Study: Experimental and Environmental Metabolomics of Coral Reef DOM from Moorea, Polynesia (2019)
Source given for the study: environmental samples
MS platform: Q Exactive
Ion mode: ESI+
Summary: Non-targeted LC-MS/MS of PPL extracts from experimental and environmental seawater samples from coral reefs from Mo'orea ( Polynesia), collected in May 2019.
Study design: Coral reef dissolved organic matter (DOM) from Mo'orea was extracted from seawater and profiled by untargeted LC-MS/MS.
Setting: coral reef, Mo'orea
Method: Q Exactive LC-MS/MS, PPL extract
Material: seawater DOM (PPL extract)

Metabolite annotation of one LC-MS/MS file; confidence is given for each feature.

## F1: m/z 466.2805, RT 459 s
strong (>30%): 448.2702 [C25H38NO6+ (H2O lost)] 466.2817 [C25H40NO7+ (precursor)]
medium (5-30%): 102.0551 [C4H8NO2+] 84.0446 [C4H6NO+] 234.1494 [C14H20NO2+] 124.0759 [C7H10NO+] 142.0864 [C7H12NO2+] 222.1494 [C13H20NO2+] 431.1997
weak (<5%): 125.0599 [C7H9O2+] 119.0858 [C9H11+] 95.0492 [C6H7O+] 413.1896 95.0856 [C7H11+]
-> Composition C25H40NO7+; not identified further.

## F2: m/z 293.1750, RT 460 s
strong (>30%): 213.1640 [C16H21+ (CH4O4 lost)] 197.1327 [C15H17+ (C2H8O4 lost)] 275.1648 [C17H23O3+ (H2O lost)] 171.1170 [C13H15+] 293.1747 [C17H25O4+ (precursor)]
medium (5-30%): 229.1589 [C16H21O+ (CH2O2 + H2O lost)] 231.1747 [C16H23O+ (CH2O3 lost)] 257.1541 [C17H21O2+ (2 H2O lost)] 157.1015 [C12H13+] 145.1013 131.0857 [C10H11+] 119.0856 [C9H11+] 105.0700 [C8H9+] 133.1014
-> Composition C17H25O4+; not identified further.

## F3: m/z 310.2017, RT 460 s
strong (>30%): 213.1640 [C16H21+ (CH7NO4 lost)] 197.1327 [C15H17+] 275.1644 [C17H23O3+ (H2O + NH3 lost)] 231.1747 [C16H23O+ (CH5NO3 lost)]
medium (5-30%): 257.1540 [C17H21O2+ (2 H2O + NH3 lost)] 171.1171 157.1014 [C12H13+] 229.1592 [C16H21O+ (CH7NO3 lost)] 131.0857 [C10H11+] 211.1484 [C16H19+ (CH9NO4 lost)] 293.1746 [C17H25O4+ (NH3 lost)] 145.1012 143.0857 [C11H11+] 119.0857 [C9H11+]
-> Composition C17H28NO4+; not identified further.

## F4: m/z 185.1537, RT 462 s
strong (>30%): 109.1013 [C8H13+ (C3H8O2 lost)] 185.1537 [C11H21O2+ (precursor)] 149.1327 [C11H17+ (2 H2O lost)] 107.0857 [C8H11+ (C3H10O2 lost)] 93.0700 [C7H9+ (C4H12O2 lost)]
medium (5-30%): 81.0701 [C6H9+] 85.0650 [C5H9O+] 123.1170 [C9H15+ (C2H6O2 lost)] 121.1013 83.0857 [C6H11+] 84.9599 95.0856 [C7H11+ (C4H10O2 lost)] 97.1013 [C7H13+ (C4H8O2 lost)] 167.1432 [C11H19O+ (H2O lost)]
-> Ion C11H21O2+, likely [M+H]+ of C11H20O2; structure open.

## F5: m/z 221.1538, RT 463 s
strong (>30%): 163.1119 [C11H15O+ (C3H6O lost)] 145.1013 95.0493 [C6H7O+]
medium (5-30%): 221.1535 [C14H21O2+ (precursor)] 121.1013 123.0805 [C8H11O+ (C6H10O lost)] 161.1327 [C12H17+ (C2H4O2 lost)] 105.0700 [C8H9+] 119.0857 [C9H11+] 203.1432 [C14H19O+ (H2O lost)] 133.1014 161.0964 [C11H13O+ (C3H8O lost)] 107.0856 [C8H11+] 203.1071
-> Composition C14H21O2+; not identified further.

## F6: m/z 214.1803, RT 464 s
strong (>30%): 214.1804 [C12H24NO2+ (precursor)] 81.0701 [C6H9+] 147.1170 [C11H15+ (CH9NO2 lost)]
medium (5-30%): 182.1541 [C11H20NO+ (CH4O lost)] 119.0857 [C9H11+ (C3H13NO2 lost)] 95.0856 [C7H11+] 105.0700 [C8H9+] 197.1538 [C12H21O2+ (NH3 lost)] 165.1276 [C11H17O+ (CH7NO lost)] 121.1013 91.0543 [C7H7+] 123.1169 [C9H15+ (C3H9NO2 lost)] 79.0545 [C6H7+] 164.1435 [C11H18N+ (CH6O2 lost)]
-> Composition C12H24NO2+; not identified further.

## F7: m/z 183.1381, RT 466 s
strong (>30%): 81.0701 [C6H9+] 95.0856 [C7H11+ (C4H8O2 lost)] 147.1170 [C11H15+ (2 H2O lost)] 85.0649 [C5H9O+ (C6H10O lost)]
medium (5-30%): 165.1276 [C11H17O+ (H2O lost)] 105.0700 [C8H9+ (C3H10O2 lost)] 119.0857 [C9H11+ (C2H8O2 lost)] 183.1381 [C11H19O2+ (precursor)] 123.1169 [C9H15+ (C2H4O2 lost)] 121.1013 91.0543 [C7H7+ (C4H12O2 lost)] 79.0545 [C6H7+] 97.0649 [C6H9O+ (C5H10O lost)] 93.0700 [C7H9+ (C4H10O2 lost)]
-> Composition C11H19O2+; not identified further.

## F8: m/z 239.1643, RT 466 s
strong (>30%): 105.0336 [C7H5O+] 163.0755 113.0597 [C6H9O2+] 95.0492 [C6H7O+] 221.1537 [C14H21O2+ (H2O lost)]
medium (5-30%): 163.1119 [C11H15O+ (C3H8O2 lost)] 121.1013 109.1013 [C8H13+] 123.0805 [C8H11O+] 145.1013 239.1631 [C14H23O3+ (precursor)] 179.1069 [C11H15O2+ (C3H8O lost)] 161.1326 [C12H17+ (C2H6O3 lost)] 203.1433 [C14H19O+ (2 H2O lost)]
-> Ion C14H23O3+, likely [M+H]+ of C14H22O3; structure open.

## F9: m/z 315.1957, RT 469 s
strong (>30%): 315.1959 [C20H27O3+ (precursor)] 297.1853 [C20H25O2+ (H2O lost)] 269.1902 [C19H25O+ (CH2O2 lost)] 81.0702 [C6H9+]
medium (5-30%): 131.0857 [C10H11+] 109.1013 [C8H13+] 241.1228 [C16H17O2+ (C4H10O lost)] 145.1014 213.1277 [C15H17O+] 119.0857 [C9H11+] 107.0856 [C8H11+] 95.0857 [C7H11+] 105.0700 [C8H9+] 93.0700 [C7H9+]
-> Composition C20H27O3+; not identified further.

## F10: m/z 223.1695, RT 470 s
strong (>30%): 99.0442 [C5H7O2+] 159.1172 [C12H15+ (C2H8O2 lost)] 205.1588 [C14H21O+ (H2O lost)] 107.0856 [C8H11+] 121.1013 177.1276 [C12H17O+ (C2H6O lost)] 163.1119 [C11H15O+ (C3H8O lost)] 147.1170 [C11H15+ (C3H8O2 lost)]
medium (5-30%): 145.1013 163.1484 [C12H19+ (C2H4O2 lost)] 119.0857 [C9H11+] 95.0493 [C6H7O+] 223.1674 [C14H23O2+ (precursor)] 83.0494 [C5H7O+]
-> Ion C14H23O2+, likely [M+H]+ of C14H22O2; structure open.

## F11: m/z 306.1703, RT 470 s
strong (>30%): 289.1438 [C17H21O4+ (NH3 lost)] 243.1383 [C16H19O2+ (CH5NO2 lost)]
medium (5-30%): 151.0756 [C9H11O2+] 225.1278 [C16H17O+ (CH7NO3 lost)] 271.1332 [C17H19O3+ (H2O + NH3 lost)] 93.0700 [C7H9+] 105.0700 [C8H9+] 207.1171 [C16H15+ (CH9NO4 lost)] 306.1735 [C17H24NO4+ (precursor)] 197.1327 [C15H17+] 147.0443 [C9H7O2+] 107.0856 [C8H11+]
weak (<5%): 149.0600 [C9H9O2+] 81.0701 [C6H9+]
-> Ion C17H24NO4+, likely [M+NH4]+ of C17H20O4; structure open.

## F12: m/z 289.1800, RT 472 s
strong (>30%): 289.1806 [C18H25O3+ (precursor)] 93.0701 [C7H9+] 229.1586 [C16H21O+ (C2H4O2 lost)] 151.0758 [C9H11O2+] 243.1382 [C16H19O2+ (C2H6O lost)] 211.1486 [C16H19+ (C2H6O3 lost)] 271.1702 [C18H23O2+ (H2O lost)] 225.1278 [C16H17O+ (C2H8O2 lost)] 271.1338 107.0857 [C8H11+] 197.1328 [C15H17+ (C3H8O3 lost)] 145.1015 105.0701 [C8H9+] 169.1016 [C13H13+]
-> Composition C18H25O3+; not identified further.

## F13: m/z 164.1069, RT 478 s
strong (>30%): 164.1072 [C10H14NO+ (precursor)] 119.0493 [C8H7O+ (C2H7N lost)]
medium (5-30%): 93.0700 [C7H9+ (C3H5NO lost)]
weak (<5%): 91.0545 [C7H7+ (C3H7NO lost)]
-> Composition C10H14NO+; not identified further. Class: Benzene and substituted derivatives.

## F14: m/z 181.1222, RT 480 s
strong (>30%): 181.1224 [C11H17O2+ (precursor)]
medium (5-30%): 135.1169 [C10H15+ (CH2O2 lost)] 163.1119 [C11H15O+ (H2O lost)] 107.0856 [C8H11+ (C3H6O2 lost)] 149.0963 [C10H13O+ (CH4O lost)] 123.0805 [C8H11O+ (C3H6O lost)] 121.1013 95.0856 [C7H11+ (C4H6O2 lost)] 145.1013
weak (<5%): 93.0700 [C7H9+ (C4H8O2 lost)] 139.0755 [C8H11O2+ (C3H6 lost)] 81.0701 [C6H9+] 125.0599 [C7H9O2+ (C4H8 lost)] 119.0856 [C9H11+ (C2H6O2 lost)]
-> Composition C11H17O2+; not identified further. Class: Benzofurans.

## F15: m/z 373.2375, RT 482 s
strong (>30%): 95.0493 [C6H7O+] 197.1326 [C15H17+] 169.1013 [C13H13+] 155.0858 [C12H11+] 183.1170 [C14H15+] 281.1903 [C20H25O+ (C3H8O3 lost)] 143.0858 [C11H11+] 157.1015 [C12H13+] 119.0856 [C9H11+] 105.0700 [C8H9+] 225.1280 [C16H17O+] 131.0858 [C10H11+] 145.1014 171.1168 [C13H15+]
-> Composition C23H33O4+; not identified further.

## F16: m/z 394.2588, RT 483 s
strong (>30%): 109.1014 [C8H13+] 197.1328 [C15H17+] 281.1904 [C20H25O+] 253.1954 [C19H25+] 192.1386 [C12H18NO+] 299.2006 [C20H27O2+ (C2H9NO3 lost)] 271.2061 [C19H27O+] 145.1015 185.1329 [C14H17+] 171.1171 [C13H15+] 143.0857 [C11H11+] 215.1433 [C15H19O+] 159.1172 [C12H15+] 183.1171 [C14H15+]
-> Composition C22H36NO5+; not identified further.

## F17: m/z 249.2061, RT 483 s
strong (>30%): 117.0912 [C6H13O2+] 173.1539 [C10H21O2+ (C3H8O2 lost)] 115.1119 [C7H15O+]
medium (5-30%): 101.0963 [C6H13O+] 231.1383 189.1279 203.1437 99.0806 [C6H11O+] 81.0702 [C6H9+] 175.1331 [C9H19O3+ (C4H10O lost)] 133.1014 95.0494 [C6H7O+] 115.0755 [C6H11O2+] 119.0859 [C9H11+]
-> Ion C13H29O4+, likely [M+H]+ of C13H28O4; structure open. Class: Organooxygen compounds.

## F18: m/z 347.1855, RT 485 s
strong (>30%): 347.1850 [C20H27O5+ (precursor)] 329.1744 [C20H25O4+ (H2O lost)]
medium (5-30%): 227.1433 [C16H19O+] 129.0183 [C5H5O4+] 311.1642 [C20H23O3+ (2 H2O lost)] 213.1280 [C15H17O+] 107.0856 [C8H11+] 283.1692 [C19H23O2+ (CH2O2 + H2O lost)] 145.1013 301.1797 [C19H25O3+ (CH2O2 lost)] 195.1170 [C15H15+] 119.0859 [C9H11+] 157.1013 [C12H13+] 95.0857 [C7H11+]
-> Composition C20H27O5+; not identified further.

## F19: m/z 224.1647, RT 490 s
strong (>30%): 224.1648 [C13H22NO2+ (precursor)] 206.1542 [C13H20NO+ (H2O lost)]
medium (5-30%): 164.1071 [C10H14NO+ (C3H8O lost)] 178.1225 [C11H16NO+ (C2H6O lost)]
weak (<5%): 152.1070 [C9H14NO+ (C4H8O lost)] 150.0911 [C9H12NO+ (C4H10O lost)] 163.0998
-> Composition C13H22NO2+; not identified further.

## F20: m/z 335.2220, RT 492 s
strong (>30%): 317.2113 [C20H29O3+ (H2O lost)] 335.2219 [C20H31O4+ (precursor)] 305.2115 [C19H29O3+ (CH2O lost)] 299.2007 [C20H27O2+ (2 H2O lost)] 243.1384 173.1328 [C13H17+] 205.1226 [C13H17O2+]
medium (5-30%): 219.1384 [C14H19O2+] 217.1228 [C14H17O2+] 95.0856 [C7H11+] 159.1171 [C12H15+] 81.0702 [C6H9+] 119.0857 [C9H11+] 171.1170 [C13H15+]
-> Ion C20H31O4+, likely [M+H]+ of C20H30O4; structure open.

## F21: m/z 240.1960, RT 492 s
strong (>30%): 240.1961 [C14H26NO2+ (precursor)] 194.1906 [C13H24N+ (CH2O2 lost)] 95.0856 [C7H11+]
medium (5-30%): 121.1014 177.1640 [C13H21+ (CH5NO2 lost)] 81.0702 [C6H9+] 107.0857 [C8H11+] 97.1013 [C7H13+] 93.0701 [C7H9+] 109.1015 [C8H13+] 138.1278 [C9H16N+] 135.1171 [C10H15+] 222.1849 [C14H24NO+ (H2O lost)] 83.0857 [C6H11+]
-> Composition C14H26NO2+; not identified further.
Candidates, with the chance of each: 14-amino-14-oxotetradecanoic acid, NC(=O)CCCCCCCCCCCCC(=O)O as [M+H-H2O]+ (in silico) 0.11; azacyclopentadecane-2,15-dione, O=C1CCCCCCCCCCCCC(=O)N1 as [M+H]+ 0.09; 13-cyanotridecanoic acid, N#CCCCCCCCCCCCCC(=O)O as [M+H]+ 0.05; not listed 0.75

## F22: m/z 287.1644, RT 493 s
strong (>30%): 287.1647 [C18H23O3+ (precursor)] 223.1122 [C16H15O+ (C2H8O2 lost)] 157.1015 [C12H13+] 147.0443 [C9H7O2+] 145.1013 269.1542 [C18H21O2+ (H2O lost)] 81.0702 [C6H9+] 269.1183 119.0857 [C9H11+]
medium (5-30%): 183.1172 [C14H15+] 105.0701 [C8H9+] 95.0857 [C7H11+] 107.0857 [C8H11+] 93.0700 [C7H9+]
-> Composition C18H23O3+; not identified further.

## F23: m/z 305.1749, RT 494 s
strong (>30%): 273.1488 [C17H21O3+ (CH4O lost)] 305.1746 [C18H25O4+ (precursor)] 245.1539 [C16H21O2+ (C2H4O2 lost)] 145.1014 224.1154 157.1014 [C12H13+] 255.1383 [C17H19O2+ (CH6O2 lost)] 129.0184 [C5H5O4+] 287.1647 [C18H23O3+ (H2O lost)] 288.1320 105.0700 [C8H9+]
medium (5-30%): 227.1436 [C16H19O+ (C2H6O3 lost)] 81.0701 [C6H9+] 143.0858 [C11H11+]
-> Composition C18H25O4+; not identified further.

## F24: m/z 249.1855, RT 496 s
strong (>30%): 115.1119 [C7H15O+] 173.1538 [C10H21O2+ (C6H4 lost)] 117.0911 [C6H13O2+]
medium (5-30%): 249.1858 [C16H25O2+ (precursor)] 97.1013 [C7H13+] 231.1746 [C16H23O+ (H2O lost)] 189.1639 [C14H21+ (C2H4O2 lost)] 207.1745 [C14H23O+ (C2H2O lost)] 119.0856 [C9H11+] 133.1013 147.1169 [C11H15+] 173.1328 [C13H17+ (C3H8O2 lost)] 95.0856 [C7H11+] 213.1639 [C16H21+ (2 H2O lost)]
-> Composition C16H25O2+; not identified further.

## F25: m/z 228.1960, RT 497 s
strong (>30%): 95.0856 [C7H11+] 175.1482 [C13H19+ (2 H2O + NH3 lost)] 109.1012 [C8H13+] 81.0701 [C6H9+] 83.0857 [C6H11+] 193.1588 [C13H21O+ (H2O + NH3 lost)]
medium (5-30%): 97.1012 [C7H13+] 133.1012 119.0856 [C9H11+] 228.1961 [C13H26NO2+ (precursor)] 147.1169 [C11H15+ (C2H11NO2 lost)] 93.0700 [C7H9+] 151.1482 [C11H19+ (C2H7NO2 lost)] 111.0805 [C7H11O+]
-> Composition C13H26NO2+; not identified further. Class: Fatty Acyls.

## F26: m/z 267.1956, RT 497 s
strong (>30%): 249.1851 [C16H25O2+ (H2O lost)] 231.1746 [C16H23O+ (2 H2O lost)] 189.1639 [C14H21+ (C2H6O3 lost)] 147.1169 [C11H15+] 203.1796 [C15H23+ (CH2O2 + H2O lost)]
medium (5-30%): 133.1013 163.1483 [C12H19+] 207.1745 [C14H23O+ (C2H4O2 lost)] 213.1639 [C16H21+ (3 H2O lost)] 119.0856 [C9H11+] 95.0856 [C7H11+] 173.1327 [C13H17+ (C3H10O3 lost)] 161.1327 [C12H17+] 221.1902 [C15H25O+ (CH2O2 lost)]
-> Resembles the [M+H-H2O]+ spectrum of 12,15-dihydroxy-7-methyl-8-oxabicyclo[11.3.0]hexadeca-2,10-dien-9-one (CC1CCCC=CC2CC(O)CC2C(O)C=CC(=O)O1, m/z 263.1642); the precursor differs by +H4. That gives C16H27O3+. The formula is firmer than the structure.

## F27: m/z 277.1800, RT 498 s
strong (>30%): 259.1696 [C17H23O2+ (H2O lost)] 145.1013 213.1640 [C16H21+ (CH2O2 + H2O lost)] 241.1590 [C17H21O+ (2 H2O lost)] 277.1799 [C17H25O3+ (precursor)] 159.1171 [C12H15+] 157.1014 [C12H13+] 121.1012 107.0856 [C8H11+]
medium (5-30%): 81.0701 [C6H9+] 231.1746 [C16H23O+ (CH2O2 lost)] 199.1483 [C15H19+ (C2H6O3 lost)] 171.1170 [C13H15+] 119.0857 [C9H11+]
-> Composition C17H25O3+; not identified further.

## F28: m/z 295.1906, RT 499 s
strong (>30%): 259.1696 [C17H23O2+ (2 H2O lost)] 81.0701 [C6H9+] 107.0856 [C8H11+] 135.1170 [C10H15+] 213.1641 [C16H21+ (CH6O4 lost)] 145.1013 277.1802 [C17H25O3+ (H2O lost)] 93.0700 [C7H9+] 121.1013 241.1590 [C17H21O+ (3 H2O lost)] 133.1013 159.1171 [C12H15+] 157.1015 [C12H13+] 119.0857 [C9H11+]
-> Ion C17H27O4+, likely [M+H]+ of C17H26O4; structure open.

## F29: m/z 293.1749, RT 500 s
strong (>30%): 113.0598 [C6H9O2+] 107.0857 [C8H11+] 257.1539 [C17H21O2+ (2 H2O lost)] 141.0547 [C7H9O3+] 133.1013 229.1591 [C16H21O+ (CH2O2 + H2O lost)] 135.1169 [C10H15+] 197.1327 [C15H17+ (C2H8O4 lost)] 275.1649 [C17H23O3+ (H2O lost)] 93.0700 [C7H9+] 211.1483 [C16H19+ (CH6O4 lost)] 159.1171 [C12H15+] 247.1696 [C16H23O2+ (CH2O2 lost)] 131.0857 [C10H11+]
-> Composition C17H25O4+; not identified further.

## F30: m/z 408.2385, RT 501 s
strong (>30%): 267.1748 [C19H23O+] 295.1696 [C20H23O2+] 373.2017 [C22H29O5+ (H2O + NH3 lost)] 157.1014 [C12H13+] 199.1120 [C14H15O+] 171.1170 [C13H15+] 197.1327 [C15H17+] 131.0857 [C10H11+] 145.1014 183.1171 [C14H15+] 95.0856 [C7H11+] 181.1013 [C14H13+] 195.1170 [C15H15+] 249.1643 [C19H21+]
-> Ion C22H34NO6+, likely [M+NH4]+ of C22H30O6; structure open.
